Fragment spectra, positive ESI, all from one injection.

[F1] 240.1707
70.0655, 5% <C4H8N+>; 72.0811, 100% <C4H10N+>; 82.0653, 20% <C5H8N+>; 84.0810, 22% <C5H10N+>; 89.0598, 6%; 108.0809, 4%; 110.0964, 6% <C7H12N+>; 123.0918, 2%; 125.1072, 4% <C7H13N2+>; 136.0758, 6% <C8H10NO+>; 139.0868, 2%; 163.0869, 4%; 179.1543, 22% <C11H19N2+ (CH3NO2 lost)>; 193.0975, 4%; 195.1131, 5% <C10H15N2O2+ (C2H7N lost)>; 196.1808, 6% <C11H22N3+ (CO2 lost)>; 205.0971, 6%; 211.9407, 2%; 222.0766, 8%; 223.1087, 11%; 223.1439, 18% <C12H19N2O2+ (NH3 lost)>; 240.1706, 15% <C12H22N3O2+ precursor>
Interpretation: Ion formula C12H22N3O2+; adduct and structure open. Confidence 0.99. Eluted at 26 s.

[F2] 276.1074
70.0655, 2%; 84.0445, 7% <C4H6NO+>; 84.0810, 3%; 85.0284, 3%; 96.0444, 5% <C5H6NO+>; 97.0284, 3%; 98.0601, 8% <C5H8NO+>; 109.0285, 3%; 112.0755, 2%; 126.0550, 19% <C6H8NO2+>; 127.0391, 3%; 130.0862, 5% <C6H12NO2+>; 138.0550, 100% <C7H8NO2+>; 139.0586, 3%; 144.0656, 21% <C6H10NO3+>; 168.0657, 18% <C8H10NO3+>; 186.0760, 12% <C8H12NO4+ (C3H6O3 lost)>; 276.1079, 2% <C11H18NO7+ precursor>
Interpretation: Ion formula C11H18NO7+; adduct and structure open. Class: Organooxygen compounds. Confidence 1.00. Eluted at 26 s.

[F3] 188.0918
55.0547, 6% <C4H7+>; 57.0339, 4%; 70.0653, 3%; 72.0811, 5% <C4H10N+>; 73.0650, 4%; 83.0493, 20% <C5H7O+>; 84.0446, 4% <C4H6NO+>; 84.0808, 4%; 85.0285, 3%; 86.0966, 3%; 88.0394, 12% <C3H6NO2+>; 98.0600, 4% <C5H8NO+ (C3H6O3 lost)>; 100.0757, 8% <C5H10NO+ (C3H4O3 lost)>; 101.0598, 100% <C5H9O2+ (C3H5NO2 lost)>; 107.0855, 3%; 109.1012, 5%; 111.0441, 9% <C6H7O2+ (C2H7NO2 lost)>; 112.0758, 3%; 124.0757, 21% <C7H10NO+ (CH2O2 + H2O lost)>; 125.0599, 4%; 129.0548, 3%; 142.0863, 13% <C7H12NO2+ (CH2O2 lost)>; 142.1227, 8%; 152.0708, 3%; 170.0815, 7% <C8H12NO3+ (H2O lost)>; 170.1175, 7%; 171.0648, 3%; 188.0923, 12% <C8H14NO4+ precursor>
Interpretation: C8H14NO4+; most likely C8H13NO4 as [M+H]+. No structure assigned. Confidence 0.72. Eluted at 26 s.

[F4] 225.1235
60.0813, 5% <C3H10N+>; 70.0655, 6% <C4H8N+>; 72.0811, 3%; 83.0494, 3%; 84.0809, 8% <C5H10N+>; 100.0757, 29% <C5H10NO+>; 101.0597, 12% <C5H9O2+>; 103.0388, 7% <C4H7O3+>; 108.0444, 37% <C6H6NO+>; 109.0761, 6% <C6H9N2+>; 118.0863, 16% <C5H12NO2+>; 125.0709, 8% <C6H9N2O+>; 126.0548, 7% <C6H8NO2+ (C5H9NO lost)>; 165.0549, 5% <C9H9O3+ (C2H8N2 lost)>; 165.1025, 5% <C9H13N2O+ (C2H4O2 lost)>; 178.0863, 3%; 179.1176, 11% <C10H15N2O+ (CH2O2 lost)>; 181.1338, 7% <C10H17N2O+ (CO2 lost)>; 189.1023, 3%; 191.0916, 3%; 203.9115, 3%; 206.0815, 6%; 206.1293, 5%; 207.0813, 3%; 207.1130, 100% <C11H15N2O2+ (H2O lost)>; 208.0971, 10% <C11H14NO3+ (NH3 lost)>; 208.1165, 7%; 225.1237, 79% <C11H17N2O3+ precursor>
Interpretation: C11H17N2O3+; most likely C11H16N2O3 as [M+H]+. No structure assigned. Confidence 0.84. Eluted at 27 s.

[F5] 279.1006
56.0500, 23% <C3H6N+>; 61.0110, 7% <C2H5S+>; 84.0445, 51% <C4H6NO+>; 85.0284, 3% <C4H5O2+>; 86.0965, 6%; 87.0264, 3% <C4H7S+>; 88.0393, 3%; 102.0550, 8% <C4H8NO2+ from *CCC(N)C(=O)O>; 104.0529, 80% <C4H10NS+>; 122.0600, 4% <C7H8NO+>; 130.0499, 22% <C5H8NO3+ from *C(=O)CCC(N)C(=O)O>; 133.0318, 71% <C5H9O2S+ from *C(CCSC)C(=O)O>; 145.0732, 5%; 149.0235, 3%; 150.0584, 100% <C5H12NO2S+ from *NC(CCSC)C(=O)O>; 168.0657, 11% <C8H10NO3+>; 170.0642, 4% <C8H12NOS+>; 196.1335, 3%; 214.1437, 18%; 215.1472, 4%; 216.0690, 8% <C9H14NO3S+ (CH5NO2 lost)>; 232.1552, 4%; 242.1387, 15%; 243.1422, 3%; 260.1492, 19%; 261.1523, 5%; 262.0743, 7% <C10H16NO5S+ (NH3 lost)>; 279.0996, 13% <C10H19N2O5S+ precursor>
Interpretation: [M+H]+, C10H18N2O5S, CSCCC(NC(=O)CCC(N)C(=O)O)C(=O)O, gamma-Glutamylmethionine [level 2]. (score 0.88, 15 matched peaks). Eluted at 27 s.

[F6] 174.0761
58.0656, 6% <C3H8N+>; 70.0654, 8% <C4H8N+>; 72.0447, 7% <C3H6NO+>; 72.0810, 22% <C4H10N+>; 82.0653, 7% <C5H8N+ (C2H4O4 lost)>; 86.0601, 37% <C4H8NO+ (C3H4O3 lost)>; 86.0965, 6% <C5H12N+ (C2O4 lost)>; 87.0440, 6% <C4H7O2+ (C3H5NO2 lost)>; 88.0393, 8% <C3H6NO2+ (C4H6O2 lost)>; 88.0757, 5% <C4H10NO+ (C3H2O3 lost)>; 90.9477, 5%; 98.0601, 99% <C5H8NO+ (C2H4O3 lost)>; 110.0601, 15% <C6H8NO+ (CH2O2 + H2O lost)>; 112.0756, 5% <C6H10NO+ (CH2O3 lost)>; 114.0914, 100%; 115.0947, 11%; 128.0706, 73% <C6H10NO2+ (CH2O2 lost)>; 128.9507, 7%; 131.1179, 50%; 132.1214, 7%; 138.0548, 4% <C7H8NO2+ (2 H2O lost)>; 144.0655, 10% <C6H10NO3+ (CH2O lost)>; 146.9614, 5%; 150.0144, 5%; 151.9377, 6%; 156.0658, 12% <C7H10NO3+ (H2O lost)>; 156.1020, 15%; 174.0761, 20% <C7H12NO4+ precursor>
Interpretation: C7H12NO4+; most likely C7H11NO4 as [M+H]+. No structure assigned. Confidence 0.84. Eluted at 27 s.
Ranked candidates for C7H11NO4 [M+H]+: CC(=O)C(=O)NCCCC(=O)O (in silico), p=9% | 2-amino-6,7-dioxoheptanoic acid, NC(CCCC(=O)C=O)C(=O)O, p=3% | none of these, p=88%

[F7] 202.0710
69.0338, 2%; 70.0654, 12% <C4H8N+>; 72.0447, 2%; 82.0652, 5% <C5H8N+>; 84.0809, 3%; 84.9597, 3%; 86.0965, 4%; 88.0395, 7% <C3H6NO2+>; 90.9479, 3%; 96.0444, 11% <C5H6NO+>; 97.0284, 4%; 110.0601, 16% <C6H8NO+ (C2H4O4 lost)>; 112.0756, 3%; 114.0550, 10% <C5H8NO2+ (C3H4O3 lost)>; 115.0390, 23% <C5H7O3+ (C3H5NO2 lost)>; 128.0707, 6% <C6H10NO2+ (C2H2O3 lost)>; 131.9741, 3%; 138.0550, 100% <C7H8NO2+ (CH2O2 + H2O lost)>; 139.0581, 4%; 156.0656, 40% <C7H10NO3+ (CH2O2 lost)>; 166.0499, 18% <C8H8NO3+ (2 H2O lost)>; 175.0281, 2%; 184.0605, 22% <C8H10NO4+ (H2O lost)>; 202.0710, 8% <C8H12NO5+ precursor>
Interpretation: C8H12NO5+; most likely C8H11NO5 as [M+H]+. No structure assigned. Class: Carboxylic acids and derivatives. Confidence 0.81. Eluted at 27 s.

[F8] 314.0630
60.0447, 2%; 70.0654, 23% <C4H8N+>; 84.0445, 2%; 84.0809, 5% <C5H10N+>; 100.0758, 2%; 116.0707, 100% <C5H10NO2+>; 125.0708, 2%; 126.0553, 13% <C6H8NO2+>; 140.0706, 3%; 149.0597, 10% <C9H9O2+>; 151.0863, 2%; 171.0770, 9%; 186.0589, 3%; 199.0721, 2%; 295.1295, 3%; 314.0647, 16% <C11H17KNO7+ precursor>
Interpretation: Ion formula C11H17KNO7+; adduct and structure open. Another ion of the same compound would help confirm this. Confidence 0.95. Eluted at 28 s.

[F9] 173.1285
55.9349, 4%; 72.0447, 5% <C3H6NO+>; 72.0811, 19% <C4H10N+>; 72.9373, 6%; 86.0602, 10% <C4H8NO+ (C4H9NO lost)>; 86.0965, 5% <C5H12N+ (C3H5NO2 lost)>; 90.9032, 5%; 90.9478, 10%; 98.0601, 24% <C5H8NO+ (C3H9NO lost)>; 105.9348, 5%; 110.0600, 4%; 113.1073, 5% <C6H13N2+ (C2H4O2 lost)>; 113.9636, 3%; 114.0914, 100% <C6H12NO+ (C2H5NO lost)>; 122.0193, 4%; 123.9454, 7%; 128.0706, 18% <C6H10NO2+ (C2H7N lost)>; 128.9508, 13%; 131.1179, 52% <C6H15N2O+ (C2H2O lost)>; 131.9298, 4%; 146.9613, 12%; 149.9405, 16%; 149.9607, 8%; 150.0142, 6%; 156.0654, 3%; 156.1021, 3%; 167.9718, 5%; 173.1286, 11% <C8H17N2O2+ precursor>
Interpretation: Ion formula C8H17N2O2+; adduct and structure open. Confidence 0.92. Eluted at 28 s.

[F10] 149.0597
56.0500, 3%; 79.0544, 45% <C6H7+ (C3H2O2 lost)>; 84.0445, 60%; 85.0478, 4%; 85.0841, 4%; 88.0393, 2%; 89.9399, 3%; 90.9033, 2%; 91.0541, 3%; 93.0700, 11% <C7H9+ (C2O2 lost)>; 95.0492, 5% <C6H7O+ (C3H2O lost)>; 99.0033, 3%; 102.0550, 17%; 103.0542, 100% <C8H7+ (CH2O2 lost)>; 104.0577, 5%; 105.0334, 17% <C7H5O+ (C2H4O lost)>; 107.0492, 51% <C7H7O+ (C2H2O lost)>; 107.9507, 5%; 121.0648, 7% <C8H9O+ (CO lost)>; 122.0191, 11%; 125.9609, 7%; 126.0550, 5%; 130.0500, 14%; 130.9665, 6%; 131.0492, 10% <C9H7O+ (H2O lost)>; 132.0655, 2%; 137.0597, 8%; 149.0598, 26% <C9H9O2+ precursor>
Interpretation: C9H9O2+; most likely C9H8O2 as [M+H]+. No structure assigned. Confidence 0.96. Eluted at 29 s.

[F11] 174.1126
69.0339, 16% <C4H5O+>; 70.0655, 11%; 71.0495, 3%; 72.0811, 4%; 86.0602, 6% <C4H8NO+ (C4H8O2 lost)>; 86.0967, 3%; 87.0442, 85% <C4H7O2+ (C4H9NO lost)>; 88.0758, 100% <C4H10NO+ (C4H6O2 lost)>; 89.0791, 3%; 90.9477, 2%; 92.9005, 2%; 96.0808, 2% <C6H10N+ (C2H6O3 lost)>; 98.0601, 9% <C5H8NO+ (C3H8O2 lost)>; 112.0756, 3%; 114.0915, 23% <C6H12NO+ (C2H4O2 lost)>; 115.0948, 2%; 122.0195, 3%; 126.0910, 3%; 128.0707, 6%; 128.9510, 2%; 131.1180, 9%; 138.0913, 2%; 144.1023, 4%; 149.9403, 3%; 150.0144, 4%; 151.9373, 6%; 156.1020, 5% <C8H14NO2+ (H2O lost)>; 174.1127, 18% <C8H16NO3+ precursor>
Interpretation: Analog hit: 3-hydroxybutyroyl alanine | CC(O)CC(=O)NC(C)C(=O)O | [M+H]+ | delta -1.9793 | +CH2 -O. 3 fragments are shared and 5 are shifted. Formula C8H15NO3, [M+H]+. The scaffold is a hypothesis. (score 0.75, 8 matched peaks). Eluted at 31 s.

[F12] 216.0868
55.0548, 3%; 67.0546, 4% <C5H7+>; 72.0810, 3%; 82.0652, 11% <C5H8N+>; 83.0493, 8% <C5H7O+>; 84.0809, 5% <C5H10N+>; 88.0394, 18% <C3H6NO2+>; 94.0649, 2%; 98.0602, 5% <C5H8NO+>; 101.0599, 4% <C5H9O2+>; 106.0650, 7% <C7H8N+>; 110.0601, 29% <C6H8NO+>; 111.0441, 14% <C6H7O2+>; 115.0324, 3%; 116.0706, 4%; 124.0757, 13% <C7H10NO+ (C2H4O4 lost)>; 126.0913, 19% <C7H12NO+ (C2H2O4 lost)>; 128.0705, 15% <C6H10NO2+ (C3H4O3 lost)>; 129.0547, 23% <C6H9O3+ (C3H5NO2 lost)>; 138.0550, 5% <C7H8NO2+ (C2H6O3 lost)>; 152.0707, 100% <C8H10NO2+ (CH2O2 + H2O lost)>; 153.0741, 6%; 156.0653, 3%; 170.0812, 44% <C8H12NO3+ (CH2O2 lost)>; 180.0656, 37% <C9H10NO3+ (2 H2O lost)>; 198.0760, 20% <C9H12NO4+ (H2O lost)>; 216.0870, 21% <C9H14NO5+ precursor>
Interpretation: C9H14NO5+; most likely C9H13NO5 as [M+H]+. No structure assigned. Class: Carboxylic acids and derivatives. Confidence 0.90. Eluted at 35 s.

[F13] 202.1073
69.0702, 26% <C5H9+>; 71.0493, 3%; 84.9599, 9%; 85.0648, 9% <C5H9O+>; 86.0965, 16% <C5H12N+>; 88.0393, 13% <C3H6NO2+>; 96.0807, 6% <C6H10N+>; 97.0648, 39% <C6H9O+>; 98.0608, 4%; 114.0547, 3%; 114.0914, 7% <C6H12NO+ (C3H4O3 lost)>; 115.0754, 100% <C6H11O2+ (C3H5NO2 lost)>; 128.0705, 7% <C6H10NO2+ (C3H6O2 lost)>; 128.9510, 3%; 131.9742, 8%; 132.1021, 16% <C6H14NO2+ (C3H2O2 lost)>; 132.9692, 7%; 138.0551, 8% <C7H8NO2+ (C2H8O2 lost)>; 138.0914, 41% <C8H12NO+ (CH2O2 + H2O lost)>; 140.0704, 5% <C7H10NO2+ (C2H6O2 lost)>; 146.9615, 6%; 148.9771, 3%; 149.9850, 3%; 156.1023, 13% <C8H14NO2+ (CH2O2 lost)>; 162.0075, 7%; 166.0862, 5% <C9H12NO2+ (2 H2O lost)>; 184.0967, 13% <C9H14NO3+ (H2O lost)>; 202.1081, 9% <C9H16NO4+ precursor>
Interpretation: Ion formula C9H16NO4+; adduct and structure open. Confidence 1.00. Eluted at 36 s.

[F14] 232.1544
60.0812, 8% <C3H10N+>; 70.0654, 2%; 74.0604, 10% <C3H8NO+>; 84.0809, 2%; 85.0285, 100% <C4H5O2+>; 86.0964, 15% <C5H12N+>; 126.0913, 2%; 132.1019, 2%; 144.1019, 5% <C7H14NO2+ (C4H8O2 lost)>; 173.0812, 16% <C8H13O4+ (C3H9N lost)>; 232.1546, 29% <C11H22NO4+ precursor>
Interpretation: [M+H]+ of CAR 4:0, C11H21NO4 (rule-based lipid annotation). Eluted at 36 s.

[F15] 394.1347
60.0448, 12% <C2H6NO+>; 85.0285, 11% <C4H5O2+>; 106.0653, 8% <C7H8N+>; 112.0394, 8% <C5H6NO2+>; 122.0598, 7% <C7H8NO+>; 126.0549, 7% <C6H8NO2+>; 134.0600, 33% <C8H8NO+>; 136.0391, 27% <C7H6NO2+>; 138.0550, 10% <C7H8NO2+>; 150.0553, 55% <C8H8NO2+>; 151.0389, 31% <C8H7O3+>; 166.0496, 8% <C8H8NO3+>; 168.0662, 7% <C8H10NO3+>; 178.0499, 83% <C9H8NO3+>; 179.0336, 100% <C9H7O4+>; 182.0448, 83% <C8H8NO4+>; 196.0603, 92% <C9H10NO4+>; 197.0625, 7%; 211.9397, 7%; 214.0712, 9% <C9H12NO5+>; 220.0595, 9%; 238.0716, 54%; 256.0803, 23% <C11H14NO6+>; 298.0917, 31% <C13H16NO7+ (C2H8O4 lost)>; 316.1029, 57% <C13H18NO8+ (C2H6O3 lost)>; 334.1119, 8% <C13H20NO9+ (C2H4O2 lost)>; 358.1148, 43% <C15H20NO9+ (2 H2O lost)>; 376.1237, 31% <C15H22NO10+ (H2O lost)>
Interpretation: C15H24NO11+; most likely C15H23NO11 as [M+H]+. No structure assigned. Confidence 0.98. Eluted at 37 s.
Ranked candidates for C15H23NO11 [M+H]+: CC(=O)NC1C(O)CC(O)(C(=O)O)OC1C(OC(C)=O)C(O)COC(C)=O, p=24% | CC(=O)NC1C(O)CC(O)(C(=O)O)OC1C(O)C(COC(C)=O)OC(C)=O, p=7% | CC(=O)NC(C(O)CC(=O)C(=O)O)C(O)C(OC(C)=O)C(O)COC(C)=O, p=4% | none of these, p=65%

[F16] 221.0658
84.9598, 6%; 105.0182, 12% <C3H5O4+>; 111.0077, 4% <C5H3O3+>; 111.0442, 6% <C6H7O2+>; 115.0391, 4% <C5H7O3+>; 129.0182, 32% <C5H5O4+ (C3H8O3 lost)>; 133.0495, 33% <C5H9O4+ (C3H4O3 lost)>; 139.0025, 15%; 157.0136, 14% <C6H5O5+ (C2H8O2 lost)>; 157.0497, 100% <C7H9O4+ (CH2O2 + H2O lost)>; 185.0451, 3%; 203.0810, 2%
Interpretation: C8H13O7+; most likely C8H12O7 as [M+H]+. No structure assigned. Class: Carboxylic acids and derivatives. Confidence 0.99. Eluted at 39 s.
Ranked candidates for C8H12O7 [M+H]+: 2-(2-ethoxy-2-oxoethyl)-2-hydroxybutanedioic acid, CCOC(=O)CC(O)(CC(=O)O)C(=O)O, p=7% | 2-ethoxypropane-1,2,3-tricarboxylic acid, CCOC(CC(=O)O)(CC(=O)O)C(=O)O, p=3% | 3-ethoxycarbonyl-3-hydroxypentanedioic acid, CCOC(=O)C(O)(CC(=O)O)CC(=O)O, p=3% | none of these, p=87%

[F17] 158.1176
55.9349, 10%; 70.0655, 31% <C4H8N+ (C4H8O2 lost)>; 71.0495, 60% <C4H7O+ (C4H9NO lost)>; 72.0811, 11% <C4H10N+ (C4H6O2 lost)>; 72.9374, 3%; 86.0602, 50% <C4H8NO+ (C4H8O lost)>; 87.0680, 44%; 88.0394, 4% <C3H6NO2+ (C5H10 lost)>; 88.0758, 17% <C4H10NO+ (C4H6O lost)>; 88.9684, 3%; 96.0808, 9% <C6H10N+ (C2H6O2 lost)>; 97.0077, 3%; 97.0649, 4%; 98.0965, 99% <C6H12N+ (C2H4O2 lost)>; 99.0997, 3%; 106.9919, 3%; 112.0757, 63% <C6H10NO+ (C2H6O lost)>; 113.0790, 3%; 122.0965, 6% <C8H12N+ (2 H2O lost)>; 125.0026, 7%; 125.9608, 3%; 128.9508, 13%; 135.9454, 6%; 140.0707, 6%; 140.1070, 40% <C8H14NO+ (H2O lost)>; 146.9614, 8%; 153.9559, 4%; 158.1177, 100% <C8H16NO2+ precursor>
Interpretation: Ion formula C8H16NO2+; adduct and structure open. Confidence 0.98. Eluted at 41 s.

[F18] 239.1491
59.0496, 5% <C3H7O+>; 89.0598, 100% <C4H9O2+>; 105.0334, 7% <C7H5O+>; 107.0702, 3%; 129.0185, 4%; 133.0499, 4%; 133.0860, 32% <C6H13O3+>; 157.0497, 26%; 158.0532, 8%; 163.0755, 5%; 175.0600, 4%; 221.1285, 3%
Interpretation: Ion formula C10H23O6+; adduct and structure open. May be an in-source fragment. Confidence 0.97. Eluted at 41 s.

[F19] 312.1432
57.0341, 4%; 70.0654, 25% <C4H8N+>; 85.0285, 4%; 87.0317, 4%; 91.0543, 14% <C7H7+>; 120.0806, 31% <C8H10N+>; 130.0655, 13% <C9H8N+>; 131.0490, 4%; 132.0811, 22% <C9H10N+>; 134.0962, 3%; 145.0734, 20%; 162.0910, 3%; 166.0860, 12% <C9H12NO2+>; 174.0916, 11% <C11H12NO+>; 178.0864, 5% <C10H12NO2+>; 180.0880, 4%; 212.1073, 12% <C14H14NO+>; 213.1235, 6%; 230.1183, 5% <C14H16NO2+ (CH6O4 lost)>; 248.1281, 77% <C14H18NO3+ (CH2O2 + H2O lost)>; 249.1313, 4%; 258.1132, 6% <C15H16NO3+ (3 H2O lost)>; 266.1387, 12% <C14H20NO4+ (CH2O2 lost)>; 276.1227, 93% <C15H18NO4+ (2 H2O lost)>; 277.1274, 6%; 289.9896, 14%; 294.1331, 100% <C15H20NO5+ (H2O lost)>; 295.1361, 5%
Interpretation: C15H22NO6+; most likely C15H21NO6 as [M+H]+. No structure assigned. Confidence 0.98. Eluted at 42 s.
Ranked candidates for C15H21NO6 [M+H]+: CC1OC(O)(CNC(Cc2ccccc2)C(=O)O)C(O)C1O (in silico), p=13% | none of these, p=87%

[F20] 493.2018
68.9781, 4%; 105.9723, 5%; 155.0426, 22% <C4H8N2NaO3+>; 220.0699, 7% <C8H11N3NaO3+>; 248.0636, 27%; 266.0734, 11%; 333.1530, 31%; 359.0548, 6%; 361.1470, 8%; 378.1761, 7%; 385.9440, 4%; 404.1904, 58% <C17H27N5NaO5+ (C2H3NO3 lost)>; 470.0861, 5%; 476.1756, 45% <C19H27N5NaO8+ (NH3 lost)>; 493.2016, 100% <C19H30N6NaO8+ precursor>
Interpretation: C19H30N6NaO8+; most likely C19H30N6O8 as [M+Na]+. No structure assigned. Class: Polypeptides. Another ion of the same compound would help confirm this. Confidence 0.92. Eluted at 44 s.

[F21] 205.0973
55.9350, 2%; 118.0649, 8% <C8H8N+ (C3H5NO2 lost)>; 128.9510, 6%; 132.0809, 5% <C9H10N+ (C2H3NO2 lost)>; 144.0807, 15% <C10H10N+ (CH3NO2 lost)>; 146.0601, 87% <C9H8NO+ (C2H5NO lost)>; 146.9614, 5%; 147.0634, 3%; 159.0918, 9% <C10H11N2+ (CH2O2 lost)>; 163.9405, 6%; 170.0604, 5% <C11H8NO+ (H2O + NH3 lost)>; 176.9716, 4%; 181.9510, 4%; 188.0706, 100% <C11H10NO2+ (NH3 lost)>; 189.0744, 5%; 205.0975, 3% <C11H13N2O2+ precursor>
Interpretation: Putatively Tryptophan (C11H12N2O2, [M+H]+): NC(Cc1c[nH]c2ccccc12)C(=O)O Alternative with the same formula: O=C(O)CNCc1c[nH]c2ccccc12. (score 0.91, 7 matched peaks). Eluted at 47 s.

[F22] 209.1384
59.0496, 28% <C3H7O+>; 87.0441, 3%; 89.0598, 100% <C4H9O2+>; 103.0754, 9% <C5H11O2+>; 107.0703, 6% <C4H11O3+>; 133.0860, 26% <C6H13O3+ (C3H8O2 lost)>; 151.0965, 17% <C6H15O4+ (C3H6O lost)>
Interpretation: Ion formula C9H21O5+; adduct and structure open. Class: Organooxygen compounds. Confidence 1.00. Eluted at 48 s.

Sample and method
Sample origin: Homo sapiens
Acquired on: Q Exactive
Sample metadata: time: 10:00 h; material: saliva; extract: 80% methanol
Dataset: SEED - Saliva Dataset
Accession: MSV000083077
